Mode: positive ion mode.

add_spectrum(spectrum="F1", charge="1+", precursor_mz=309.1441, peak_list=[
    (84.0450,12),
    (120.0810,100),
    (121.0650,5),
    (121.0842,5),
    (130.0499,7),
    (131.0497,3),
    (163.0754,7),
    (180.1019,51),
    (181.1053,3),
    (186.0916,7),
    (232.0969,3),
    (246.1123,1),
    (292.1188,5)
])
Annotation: C15H21N2O5+; most likely C15H20N2O5 as [M+H]+. No structure assigned. Confidence 1.00. Eluted at 8.2 min. Energy setting: 30.
Peak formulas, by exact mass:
- m/z 292.1188 C15H18NO5+ (loss of NH3)
- m/z 186.0916 C12H12NO+
- m/z 180.1019 C10H14NO2+
- m/z 163.0754 C10H11O2+
- m/z 130.0499 C5H8NO3+
- m/z 121.0650 C8H9O+
- m/z 120.0810 C8H10N+
- m/z 84.0450 C4H6NO+
Structure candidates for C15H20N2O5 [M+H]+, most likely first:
- 0.23 COC(=O)C(Cc1ccccc1)NC(=O)CCC(N)C(=O)O (in silico)
- 0.77 not listed

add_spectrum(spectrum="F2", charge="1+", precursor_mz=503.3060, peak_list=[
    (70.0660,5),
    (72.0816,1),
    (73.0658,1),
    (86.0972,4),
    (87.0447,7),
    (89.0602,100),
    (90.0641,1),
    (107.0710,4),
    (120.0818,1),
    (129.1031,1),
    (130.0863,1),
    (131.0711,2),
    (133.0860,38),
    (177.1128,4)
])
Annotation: undecaethylene glycol, C22H46O12, [M+H]+, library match (level 2). SMILES C(COCCOCCOCCOCCOCCOCCOCCOCCO)OCCOCCO Regioisomers cannot be ruled out by MS2. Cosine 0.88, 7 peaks. Eluted at 8.2 min. Energy setting: 30.
Peak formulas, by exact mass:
- m/z 177.1128 C8H17O4+ (*CCOCCOCCOCCO)
- m/z 133.0860 C6H13O3+ (*CCOCCOCCO)
- m/z 131.0711 C6H11O3+
- m/z 107.0710 C4H11O3+ (*OCCOCCO)
- m/z 89.0602 C4H9O2+ (*CCOCCO)
- m/z 87.0447 C4H7O2+

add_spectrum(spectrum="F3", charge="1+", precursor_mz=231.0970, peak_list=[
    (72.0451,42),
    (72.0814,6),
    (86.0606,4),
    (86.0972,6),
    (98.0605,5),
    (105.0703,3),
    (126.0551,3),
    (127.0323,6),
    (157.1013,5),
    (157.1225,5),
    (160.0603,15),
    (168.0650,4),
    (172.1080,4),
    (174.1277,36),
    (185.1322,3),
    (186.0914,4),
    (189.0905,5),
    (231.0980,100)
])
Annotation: The ion is C9H15N2O5+. Another ion of the same compound would help confirm this. Confidence 0.93. Eluted at 8.2 min. Energy setting: 30.
Peak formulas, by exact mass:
- m/z 231.0980 C9H15N2O5+ (precursor)
- m/z 168.0650 C8H10NO3+ (loss of CH5NO2)
- m/z 160.0603 C6H10NO4+ (loss of C3H5NO)
- m/z 126.0551 C6H8NO2+
- m/z 105.0703 C8H9+
- m/z 98.0605 C5H8NO+
- m/z 86.0972 C5H12N+
- m/z 86.0606 C4H8NO+
- m/z 72.0814 C4H10N+
- m/z 72.0451 C3H6NO+

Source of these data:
Species: Mus musculus
Instrument: Thermo Q Exactive Orbitrap
Method: positive mode
Material: kidney
Time: day 21 after surgery
Strain: C57BL/6
Treatment: sham surgery
Title: The metabolomic resetting effect of FG4592 in AKI to CKD transition-day 21
